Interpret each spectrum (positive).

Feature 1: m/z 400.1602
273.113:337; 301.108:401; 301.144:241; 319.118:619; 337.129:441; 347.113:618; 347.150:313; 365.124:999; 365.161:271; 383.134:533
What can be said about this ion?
Ion formula C18H26NO9+; adduct and structure open. tR 3.8 min.
Assigned peaks: 273.113 C16H17O4+; 301.108 C17H17O5+ (CH9NO4 lost); 319.118 C17H19O6+ (CH7NO3 lost); 337.129 C17H21O7+ (CH5NO2 lost); 347.113 C18H19O7+ (2 H2O + NH3 lost); 365.124 C18H21O8+ (H2O + NH3 lost); 383.134 C18H23O9+ (NH3 lost)

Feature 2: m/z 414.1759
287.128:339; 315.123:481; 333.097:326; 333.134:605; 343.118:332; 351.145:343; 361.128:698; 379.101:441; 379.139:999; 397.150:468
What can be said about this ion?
C19H28NO9+; most likely C19H24O9 as [M+NH4]+. No structure assigned. tR 3.8 min.
Assigned peaks: 287.128 C17H19O4+; 315.123 C18H19O5+ (CH9NO4 lost); 333.134 C18H21O6+ (CH7NO3 lost); 343.118 C19H19O6+ (H9NO3 lost); 351.145 C18H23O7+ (CH5NO2 lost); 361.128 C19H21O7+ (2 H2O + NH3 lost); 379.139 C19H23O8+ (H2O + NH3 lost); 397.150 C19H25O9+ (NH3 lost)

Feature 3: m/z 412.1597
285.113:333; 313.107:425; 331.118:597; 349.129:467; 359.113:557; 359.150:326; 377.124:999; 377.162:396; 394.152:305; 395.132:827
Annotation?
Ion formula C19H26NO9+; adduct and structure open. tR 3.8 min.
Assigned peaks: 285.113 C17H17O4+; 313.107 C18H17O5+ (CH9NO4 lost); 331.118 C18H19O6+ (CH7NO3 lost); 349.129 C18H21O7+ (CH5NO2 lost); 359.113 C19H19O7+ (2 H2O + NH3 lost); 377.124 C19H21O8+ (H2O + NH3 lost); 394.152 C19H24NO8+ (H2O lost)

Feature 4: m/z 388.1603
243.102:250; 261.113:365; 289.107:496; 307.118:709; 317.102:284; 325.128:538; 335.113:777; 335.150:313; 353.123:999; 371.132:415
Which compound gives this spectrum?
C17H26NO9+; most likely C17H22O9 as [M+NH4]+. No structure assigned. Likely class: Prenol lipids. tR 3.8 min.
Assigned peaks: 243.102 C15H15O3+; 261.113 C15H17O4+; 289.107 C16H17O5+ (CH9NO4 lost); 307.118 C16H19O6+ (CH7NO3 lost); 317.102 C17H17O6+ (H9NO3 lost); 325.128 C16H21O7+ (CH5NO2 lost); 335.113 C17H19O7+ (2 H2O + NH3 lost); 353.123 C17H21O8+ (H2O + NH3 lost)

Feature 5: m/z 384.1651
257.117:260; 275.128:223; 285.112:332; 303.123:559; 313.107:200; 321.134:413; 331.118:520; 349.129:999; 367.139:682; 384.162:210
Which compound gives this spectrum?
Ion formula C18H26NO8+; adduct and structure open. tR 3.8 min.
Assigned peaks: 257.117 C16H17O3+; 275.128 C16H19O4+; 285.112 C17H17O4+ (CH9NO4 lost); 303.123 C17H19O5+ (CH7NO3 lost); 313.107 C18H17O5+ (H9NO3 lost); 321.134 C17H21O6+ (CH5NO2 lost); 331.118 C18H19O6+ (2 H2O + NH3 lost); 349.129 C18H21O7+ (H2O + NH3 lost); 367.139 C18H23O8+ (NH3 lost)

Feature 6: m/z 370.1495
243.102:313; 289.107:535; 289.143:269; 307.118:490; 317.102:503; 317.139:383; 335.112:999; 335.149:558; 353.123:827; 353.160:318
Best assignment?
Ion formula C17H24NO8+; adduct and structure open. tR 3.8 min.
Assigned peaks: 243.102 C15H15O3+; 289.107 C16H17O5+ (CH7NO3 lost); 307.118 C16H19O6+ (CH5NO2 lost); 317.102 C17H17O6+ (2 H2O + NH3 lost); 335.112 C17H19O7+ (H2O + NH3 lost); 353.123 C17H21O8+ (NH3 lost)

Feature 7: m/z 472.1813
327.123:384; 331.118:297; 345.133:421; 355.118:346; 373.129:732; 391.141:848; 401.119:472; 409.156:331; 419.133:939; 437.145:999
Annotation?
C21H30NO11+; most likely C21H26O11 as [M+NH4]+. No structure assigned. tR 3.8 min.
Assigned peaks: 327.123 C19H19O5+; 331.118 C18H19O6+; 345.133 C19H21O6+; 355.118 C20H19O6+; 373.129 C20H21O7+ (CH9NO4 lost); 391.141 C20H23O8+ (CH7NO3 lost); 437.145 C21H25O10+ (H2O + NH3 lost)

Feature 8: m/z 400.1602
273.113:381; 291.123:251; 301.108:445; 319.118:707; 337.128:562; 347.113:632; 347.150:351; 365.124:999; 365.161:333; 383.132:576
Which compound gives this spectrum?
C18H26NO9+; most likely C18H22O9 as [M+NH4]+. No structure assigned. tR 3.9 min.
Assigned peaks: 273.113 C16H17O4+; 291.123 C16H19O5+; 301.108 C17H17O5+ (CH9NO4 lost); 319.118 C17H19O6+ (CH7NO3 lost); 347.113 C18H19O7+ (2 H2O + NH3 lost); 365.124 C18H21O8+ (H2O + NH3 lost)

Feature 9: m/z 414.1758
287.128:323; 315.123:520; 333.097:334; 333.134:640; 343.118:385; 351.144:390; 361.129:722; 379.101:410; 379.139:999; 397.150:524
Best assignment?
C19H28NO9+; most likely C19H24O9 as [M+NH4]+. No structure assigned. tR 3.9 min.
Assigned peaks: 287.128 C17H19O4+; 315.123 C18H19O5+ (CH9NO4 lost); 333.134 C18H21O6+ (CH7NO3 lost); 343.118 C19H19O6+ (H9NO3 lost); 351.144 C18H23O7+ (CH5NO2 lost); 361.129 C19H21O7+ (2 H2O + NH3 lost); 379.139 C19H23O8+ (H2O + NH3 lost); 397.150 C19H25O9+ (NH3 lost)

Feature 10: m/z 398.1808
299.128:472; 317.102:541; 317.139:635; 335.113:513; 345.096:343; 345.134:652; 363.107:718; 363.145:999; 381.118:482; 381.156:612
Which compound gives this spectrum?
C19H28NO8+; most likely C19H24O8 as [M+NH4]+. No structure assigned. tR 3.9 min.
Assigned peaks: 299.128 C18H19O4+ (CH9NO4 lost); 317.102 C17H17O6+ (C2H11NO2 lost); 317.139 C18H21O5+ (CH7NO3 lost); 335.113 C17H19O7+ (C2H9NO lost); 345.134 C19H21O6+ (2 H2O + NH3 lost); 363.145 C19H23O7+ (H2O + NH3 lost); 381.156 C19H25O8+ (NH3 lost)

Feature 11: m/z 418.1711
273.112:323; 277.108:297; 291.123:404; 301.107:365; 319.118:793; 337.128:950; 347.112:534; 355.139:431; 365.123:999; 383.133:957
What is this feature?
C18H28NO10+; most likely C18H24O10 as [M+NH4]+. No structure assigned. tR 3.9 min.
Assigned peaks: 273.112 C16H17O4+; 277.108 C15H17O5+; 291.123 C16H19O5+; 301.107 C17H17O5+; 319.118 C17H19O6+ (CH9NO4 lost); 337.128 C17H21O7+ (CH7NO3 lost); 347.112 C18H19O7+ (H9NO3 lost); 355.139 C17H23O8+ (CH5NO2 lost); 365.123 C18H21O8+ (2 H2O + NH3 lost)

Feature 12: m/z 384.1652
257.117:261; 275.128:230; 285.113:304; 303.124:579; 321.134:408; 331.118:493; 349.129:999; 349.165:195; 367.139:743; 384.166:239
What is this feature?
Ion formula C18H26NO8+; adduct and structure open. tR 3.9 min.
Assigned peaks: 257.117 C16H17O3+; 275.128 C16H19O4+; 285.113 C17H17O4+ (CH9NO4 lost); 303.124 C17H19O5+ (CH7NO3 lost); 321.134 C17H21O6+ (CH5NO2 lost); 331.118 C18H19O6+ (2 H2O + NH3 lost); 349.129 C18H21O7+ (H2O + NH3 lost); 367.139 C18H23O8+ (NH3 lost); 384.166 C18H26NO8+ (precursor)

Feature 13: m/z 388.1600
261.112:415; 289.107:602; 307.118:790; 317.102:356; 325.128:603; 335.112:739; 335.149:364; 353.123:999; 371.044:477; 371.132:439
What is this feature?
C17H26NO9+; most likely C17H22O9 as [M+NH4]+. No structure assigned. Likely class: Prenol lipids. tR 3.9 min.
Assigned peaks: 261.112 C15H17O4+; 289.107 C16H17O5+ (CH9NO4 lost); 307.118 C16H19O6+ (CH7NO3 lost); 317.102 C17H17O6+ (H9NO3 lost); 325.128 C16H21O7+ (CH5NO2 lost); 335.112 C17H19O7+ (2 H2O + NH3 lost); 353.123 C17H21O8+ (H2O + NH3 lost)

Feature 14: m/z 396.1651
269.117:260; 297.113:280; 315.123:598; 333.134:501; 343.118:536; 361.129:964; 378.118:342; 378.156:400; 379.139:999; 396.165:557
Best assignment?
Ion formula C19H26NO8+; adduct and structure open. tR 3.9 min.
Assigned peaks: 269.117 C17H17O3+; 297.113 C18H17O4+ (CH9NO4 lost); 315.123 C18H19O5+ (CH7NO3 lost); 333.134 C18H21O6+ (CH5NO2 lost); 343.118 C19H19O6+ (2 H2O + NH3 lost); 361.129 C19H21O7+ (H2O + NH3 lost); 378.156 C19H24NO7+ (H2O lost); 379.139 C19H23O8+ (NH3 lost); 396.165 C19H26NO8+ (precursor)

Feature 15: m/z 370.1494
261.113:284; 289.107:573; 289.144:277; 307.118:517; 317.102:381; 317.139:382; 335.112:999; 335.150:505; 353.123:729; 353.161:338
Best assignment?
Ion formula C17H24NO8+; adduct and structure open. tR 3.9 min.
Assigned peaks: 261.113 C15H17O4+; 289.107 C16H17O5+ (CH7NO3 lost); 307.118 C16H19O6+ (CH5NO2 lost); 317.102 C17H17O6+ (2 H2O + NH3 lost); 335.112 C17H19O7+ (H2O + NH3 lost); 353.123 C17H21O8+ (NH3 lost)

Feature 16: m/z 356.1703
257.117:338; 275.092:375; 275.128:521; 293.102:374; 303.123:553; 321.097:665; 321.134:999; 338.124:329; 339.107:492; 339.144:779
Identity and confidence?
C17H26NO7+; most likely C17H22O7 as [M+NH4]+. No structure assigned. tR 3.9 min.
Assigned peaks: 257.117 C16H17O3+ (CH9NO4 lost); 275.092 C15H15O5+ (C2H11NO2 lost); 275.128 C16H19O4+ (CH7NO3 lost); 293.102 C15H17O6+ (C2H9NO lost); 303.123 C17H19O5+ (2 H2O + NH3 lost); 321.134 C17H21O6+ (H2O + NH3 lost); 339.144 C17H23O7+ (NH3 lost)

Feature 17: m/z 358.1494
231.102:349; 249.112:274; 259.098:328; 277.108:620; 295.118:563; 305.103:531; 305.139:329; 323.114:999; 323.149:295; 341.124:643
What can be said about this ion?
C16H24NO8+; most likely C16H20O8 as [M+NH4]+. No structure assigned. tR 3.9 min.
Assigned peaks: 231.102 C14H15O3+; 249.112 C14H17O4+; 259.098 C15H15O4+ (CH9NO4 lost); 277.108 C15H17O5+ (CH7NO3 lost); 295.118 C15H19O6+ (CH5NO2 lost); 305.103 C16H17O6+ (2 H2O + NH3 lost); 323.114 C16H19O7+ (H2O + NH3 lost); 341.124 C16H21O8+ (NH3 lost)

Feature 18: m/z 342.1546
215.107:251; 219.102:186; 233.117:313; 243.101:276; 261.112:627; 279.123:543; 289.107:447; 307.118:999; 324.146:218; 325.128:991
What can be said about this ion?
Ion formula C16H24NO7+; adduct and structure open. tR 3.9 min.
Assigned peaks: 215.107 C14H15O2+; 219.102 C13H15O3+; 233.117 C14H17O3+; 243.101 C15H15O3+ (CH9NO4 lost); 261.112 C15H17O4+ (CH7NO3 lost); 279.123 C15H19O5+ (CH5NO2 lost); 289.107 C16H17O5+ (2 H2O + NH3 lost); 307.118 C16H19O6+ (H2O + NH3 lost); 324.146 C16H22NO6+ (H2O lost)

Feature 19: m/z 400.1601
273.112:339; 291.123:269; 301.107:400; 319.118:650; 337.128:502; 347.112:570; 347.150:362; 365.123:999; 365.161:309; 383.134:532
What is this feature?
C18H26NO9+; most likely C18H22O9 as [M+NH4]+. No structure assigned. tR 4.0 min.
Assigned peaks: 273.112 C16H17O4+; 291.123 C16H19O5+; 301.107 C17H17O5+ (CH9NO4 lost); 319.118 C17H19O6+ (CH7NO3 lost); 337.128 C17H21O7+ (CH5NO2 lost); 347.112 C18H19O7+ (2 H2O + NH3 lost); 365.123 C18H21O8+ (H2O + NH3 lost); 383.134 C18H23O9+ (NH3 lost)

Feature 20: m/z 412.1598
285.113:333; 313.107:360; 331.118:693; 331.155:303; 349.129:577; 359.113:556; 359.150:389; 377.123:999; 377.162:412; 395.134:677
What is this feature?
C19H26NO9+; most likely C19H22O9 as [M+NH4]+. No structure assigned. tR 4.0 min.
Assigned peaks: 285.113 C17H17O4+; 313.107 C18H17O5+ (CH9NO4 lost); 331.118 C18H19O6+ (CH7NO3 lost); 349.129 C18H21O7+ (CH5NO2 lost); 359.113 C19H19O7+ (2 H2O + NH3 lost); 377.123 C19H21O8+ (H2O + NH3 lost); 395.134 C19H23O9+ (NH3 lost)

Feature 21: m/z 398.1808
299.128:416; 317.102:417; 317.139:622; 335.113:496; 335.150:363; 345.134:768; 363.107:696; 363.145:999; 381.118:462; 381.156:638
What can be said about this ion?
C19H28NO8+; most likely C19H24O8 as [M+NH4]+. No structure assigned. tR 4.0 min.
Assigned peaks: 299.128 C18H19O4+ (CH9NO4 lost); 317.102 C17H17O6+ (C2H11NO2 lost); 317.139 C18H21O5+ (CH7NO3 lost); 335.113 C17H19O7+ (C2H9NO lost); 335.150 C18H23O6+ (CH5NO2 lost); 345.134 C19H21O6+ (2 H2O + NH3 lost); 363.145 C19H23O7+ (H2O + NH3 lost); 381.156 C19H25O8+ (NH3 lost)

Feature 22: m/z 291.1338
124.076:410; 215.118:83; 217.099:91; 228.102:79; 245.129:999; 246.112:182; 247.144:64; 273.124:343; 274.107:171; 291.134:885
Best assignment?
Ion formula C15H19N2O4+; adduct and structure open. tR 4.0 min.
Assigned peaks: 124.076 C7H10NO+; 215.118 C13H15N2O+ (C2H4O3 lost); 217.099 C12H13N2O2+ (C3H6O2 lost); 228.102 C14H14NO2+ (CH5NO2 lost); 245.129 C14H17N2O2+ (CH2O2 lost); 246.112 C14H16NO3+ (CH3NO lost); 247.144 C14H19N2O2+ (CO2 lost); 273.124 C15H17N2O3+ (H2O lost); 274.107 C15H16NO4+ (NH3 lost); 291.134 C15H19N2O4+ (precursor)

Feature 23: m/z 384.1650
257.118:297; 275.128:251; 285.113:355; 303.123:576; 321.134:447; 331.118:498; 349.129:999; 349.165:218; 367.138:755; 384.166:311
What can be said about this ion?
C18H26NO8+; most likely C18H22O8 as [M+NH4]+. No structure assigned. tR 4.0 min.
Assigned peaks: 257.118 C16H17O3+; 275.128 C16H19O4+; 285.113 C17H17O4+ (CH9NO4 lost); 303.123 C17H19O5+ (CH7NO3 lost); 321.134 C17H21O6+ (CH5NO2 lost); 331.118 C18H19O6+ (2 H2O + NH3 lost); 349.129 C18H21O7+ (H2O + NH3 lost); 384.166 C18H26NO8+ (precursor)

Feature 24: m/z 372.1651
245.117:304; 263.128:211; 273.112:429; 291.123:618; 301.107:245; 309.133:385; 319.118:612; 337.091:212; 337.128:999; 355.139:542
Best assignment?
C17H26NO8+; most likely C17H22O8 as [M+NH4]+. No structure assigned. tR 4.0 min.
Assigned peaks: 245.117 C15H17O3+; 263.128 C15H19O4+; 273.112 C16H17O4+ (CH9NO4 lost); 291.123 C16H19O5+ (CH7NO3 lost); 301.107 C17H17O5+ (H9NO3 lost); 309.133 C16H21O6+ (CH5NO2 lost); 319.118 C17H19O6+ (2 H2O + NH3 lost); 337.128 C17H21O7+ (H2O + NH3 lost); 355.139 C17H23O8+ (NH3 lost)

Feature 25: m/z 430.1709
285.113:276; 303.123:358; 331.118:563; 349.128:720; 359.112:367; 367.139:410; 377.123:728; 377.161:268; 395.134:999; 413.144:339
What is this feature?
C19H28NO10+; most likely C19H24O10 as [M+NH4]+. No structure assigned. tR 4.0 min.
Assigned peaks: 285.113 C17H17O4+; 303.123 C17H19O5+; 331.118 C18H19O6+ (CH9NO4 lost); 349.128 C18H21O7+ (CH7NO3 lost); 367.139 C18H23O8+ (CH5NO2 lost); 395.134 C19H23O9+ (H2O + NH3 lost); 413.144 C19H25O10+ (NH3 lost)

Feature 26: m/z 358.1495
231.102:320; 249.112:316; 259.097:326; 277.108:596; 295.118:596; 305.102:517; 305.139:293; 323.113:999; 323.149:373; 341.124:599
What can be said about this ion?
C16H24NO8+; most likely C16H20O8 as [M+NH4]+. No structure assigned. tR 4.0 min.
Assigned peaks: 231.102 C14H15O3+; 249.112 C14H17O4+; 259.097 C15H15O4+ (CH9NO4 lost); 277.108 C15H17O5+ (CH7NO3 lost); 295.118 C15H19O6+ (CH5NO2 lost); 305.102 C16H17O6+ (2 H2O + NH3 lost); 323.113 C16H19O7+ (H2O + NH3 lost); 341.124 C16H21O8+ (NH3 lost)

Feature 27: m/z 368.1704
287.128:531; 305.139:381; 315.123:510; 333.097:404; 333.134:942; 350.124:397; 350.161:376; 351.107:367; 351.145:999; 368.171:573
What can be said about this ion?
Ion formula C18H26NO7+; adduct and structure open. tR 4.0 min.
Assigned peaks: 287.128 C17H19O4+ (CH7NO3 lost); 305.139 C17H21O5+ (CH5NO2 lost); 315.123 C18H19O5+ (2 H2O + NH3 lost); 333.134 C18H21O6+ (H2O + NH3 lost); 350.161 C18H24NO6+ (H2O lost); 351.145 C18H23O7+ (NH3 lost); 368.171 C18H26NO7+ (precursor)

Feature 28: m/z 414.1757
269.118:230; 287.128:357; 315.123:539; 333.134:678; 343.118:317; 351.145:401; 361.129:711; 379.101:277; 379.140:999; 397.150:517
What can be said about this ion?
C19H28NO9+; most likely C19H24O9 as [M+NH4]+. No structure assigned. tR 4.1 min.
Assigned peaks: 269.118 C17H17O3+; 287.128 C17H19O4+; 315.123 C18H19O5+ (CH9NO4 lost); 333.134 C18H21O6+ (CH7NO3 lost); 343.118 C19H19O6+ (H9NO3 lost); 351.145 C18H23O7+ (CH5NO2 lost); 361.129 C19H21O7+ (2 H2O + NH3 lost); 379.140 C19H23O8+ (H2O + NH3 lost); 397.150 C19H25O9+ (NH3 lost)

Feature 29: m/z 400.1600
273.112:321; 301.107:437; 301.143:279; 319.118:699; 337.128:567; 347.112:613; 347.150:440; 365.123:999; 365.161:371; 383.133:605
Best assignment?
C18H26NO9+; most likely C18H22O9 as [M+NH4]+. No structure assigned. tR 4.1 min.
Assigned peaks: 273.112 C16H17O4+; 301.107 C17H17O5+ (CH9NO4 lost); 319.118 C17H19O6+ (CH7NO3 lost); 337.128 C17H21O7+ (CH5NO2 lost); 365.123 C18H21O8+ (H2O + NH3 lost)

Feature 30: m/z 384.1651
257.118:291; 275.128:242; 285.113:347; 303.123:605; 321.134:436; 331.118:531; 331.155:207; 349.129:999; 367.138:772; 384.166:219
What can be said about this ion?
C18H26NO8+; most likely C18H22O8 as [M+NH4]+. No structure assigned. tR 4.1 min.
Assigned peaks: 257.118 C16H17O3+; 275.128 C16H19O4+; 285.113 C17H17O4+ (CH9NO4 lost); 303.123 C17H19O5+ (CH7NO3 lost); 321.134 C17H21O6+ (CH5NO2 lost); 331.118 C18H19O6+ (2 H2O + NH3 lost); 349.129 C18H21O7+ (H2O + NH3 lost); 384.166 C18H26NO8+ (precursor)

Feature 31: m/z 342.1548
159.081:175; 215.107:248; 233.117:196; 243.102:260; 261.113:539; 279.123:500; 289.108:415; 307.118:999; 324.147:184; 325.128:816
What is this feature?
C16H24NO7+; most likely C16H20O7 as [M+NH4]+. No structure assigned. tR 4.1 min.
Assigned peaks: 159.081 C11H11O+; 215.107 C14H15O2+; 233.117 C14H17O3+; 243.102 C15H15O3+ (CH9NO4 lost); 261.113 C15H17O4+ (CH7NO3 lost); 279.123 C15H19O5+ (CH5NO2 lost); 289.108 C16H17O5+ (2 H2O + NH3 lost); 307.118 C16H19O6+ (H2O + NH3 lost)

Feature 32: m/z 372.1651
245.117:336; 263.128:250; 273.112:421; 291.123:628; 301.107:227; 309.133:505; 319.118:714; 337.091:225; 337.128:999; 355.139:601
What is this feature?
C17H26NO8+; most likely C17H22O8 as [M+NH4]+. No structure assigned. tR 4.1 min.
Assigned peaks: 245.117 C15H17O3+; 263.128 C15H19O4+; 273.112 C16H17O4+ (CH9NO4 lost); 291.123 C16H19O5+ (CH7NO3 lost); 301.107 C17H17O5+ (H9NO3 lost); 309.133 C16H21O6+ (CH5NO2 lost); 319.118 C17H19O6+ (2 H2O + NH3 lost); 337.128 C17H21O7+ (H2O + NH3 lost); 355.139 C17H23O8+ (NH3 lost)

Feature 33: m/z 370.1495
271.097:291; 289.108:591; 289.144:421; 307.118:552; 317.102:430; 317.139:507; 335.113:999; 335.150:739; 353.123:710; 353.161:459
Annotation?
Ion formula C17H24NO8+; adduct and structure open. tR 4.1 min.
Assigned peaks: 271.097 C16H15O4+ (CH9NO4 lost); 289.108 C16H17O5+ (CH7NO3 lost); 307.118 C16H19O6+ (CH5NO2 lost); 317.102 C17H17O6+ (2 H2O + NH3 lost); 335.113 C17H19O7+ (H2O + NH3 lost); 353.123 C17H21O8+ (NH3 lost)

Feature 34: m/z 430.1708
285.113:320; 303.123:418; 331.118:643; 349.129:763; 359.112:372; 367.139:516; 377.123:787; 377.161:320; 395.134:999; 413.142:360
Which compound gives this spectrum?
C19H28NO10+; most likely C19H24O10 as [M+NH4]+. No structure assigned. tR 4.1 min.
Assigned peaks: 285.113 C17H17O4+; 303.123 C17H19O5+; 331.118 C18H19O6+ (CH9NO4 lost); 349.129 C18H21O7+ (CH7NO3 lost); 367.139 C18H23O8+ (CH5NO2 lost); 395.134 C19H23O9+ (H2O + NH3 lost)

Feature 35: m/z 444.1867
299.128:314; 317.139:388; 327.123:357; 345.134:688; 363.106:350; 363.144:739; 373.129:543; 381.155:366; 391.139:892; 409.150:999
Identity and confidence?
C20H30NO10+; most likely C20H26O10 as [M+NH4]+. No structure assigned. tR 4.1 min.
Assigned peaks: 299.128 C18H19O4+; 317.139 C18H21O5+; 327.123 C19H19O5+; 345.134 C19H21O6+ (CH9NO4 lost); 363.144 C19H23O7+ (CH7NO3 lost); 373.129 C20H21O7+ (H9NO3 lost); 381.155 C19H25O8+ (CH5NO2 lost); 391.139 C20H23O8+ (2 H2O + NH3 lost); 409.150 C20H25O9+ (H2O + NH3 lost)

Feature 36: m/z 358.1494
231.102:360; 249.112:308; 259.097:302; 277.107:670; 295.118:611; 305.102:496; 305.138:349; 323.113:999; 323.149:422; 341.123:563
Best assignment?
C16H24NO8+; most likely C16H20O8 as [M+NH4]+. No structure assigned. tR 4.1 min.
Assigned peaks: 231.102 C14H15O3+; 249.112 C14H17O4+; 259.097 C15H15O4+ (CH9NO4 lost); 277.107 C15H17O5+ (CH7NO3 lost); 295.118 C15H19O6+ (CH5NO2 lost); 305.102 C16H17O6+ (2 H2O + NH3 lost); 323.113 C16H19O7+ (H2O + NH3 lost); 341.123 C16H21O8+ (NH3 lost)

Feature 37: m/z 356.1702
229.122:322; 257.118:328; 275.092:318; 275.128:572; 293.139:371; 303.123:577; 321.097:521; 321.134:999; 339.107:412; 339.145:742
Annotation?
Ion formula C17H26NO7+; adduct and structure open. tR 4.1 min.
Assigned peaks: 229.122 C15H17O2+; 257.118 C16H17O3+ (CH9NO4 lost); 275.092 C15H15O5+ (C2H11NO2 lost); 275.128 C16H19O4+ (CH7NO3 lost); 293.139 C16H21O5+ (CH5NO2 lost); 303.123 C17H19O5+ (2 H2O + NH3 lost); 321.134 C17H21O6+ (H2O + NH3 lost); 339.145 C17H23O7+ (NH3 lost)

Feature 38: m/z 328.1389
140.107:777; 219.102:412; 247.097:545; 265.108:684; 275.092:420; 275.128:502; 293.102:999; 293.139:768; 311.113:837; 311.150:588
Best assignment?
Ion formula C15H22NO7+; adduct and structure open. tR 4.2 min.
Assigned peaks: 219.102 C13H15O3+; 247.097 C14H15O4+ (CH7NO3 lost); 265.108 C14H17O5+ (CH5NO2 lost); 275.092 C15H15O5+ (2 H2O + NH3 lost); 293.102 C15H17O6+ (H2O + NH3 lost); 311.113 C15H19O7+ (NH3 lost)

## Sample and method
Source given for the study: environmental samples
Instrument: Q Exactive
Preparation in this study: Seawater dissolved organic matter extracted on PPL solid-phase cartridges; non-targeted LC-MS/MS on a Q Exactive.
Extract: PPL solid-phase extraction
Material: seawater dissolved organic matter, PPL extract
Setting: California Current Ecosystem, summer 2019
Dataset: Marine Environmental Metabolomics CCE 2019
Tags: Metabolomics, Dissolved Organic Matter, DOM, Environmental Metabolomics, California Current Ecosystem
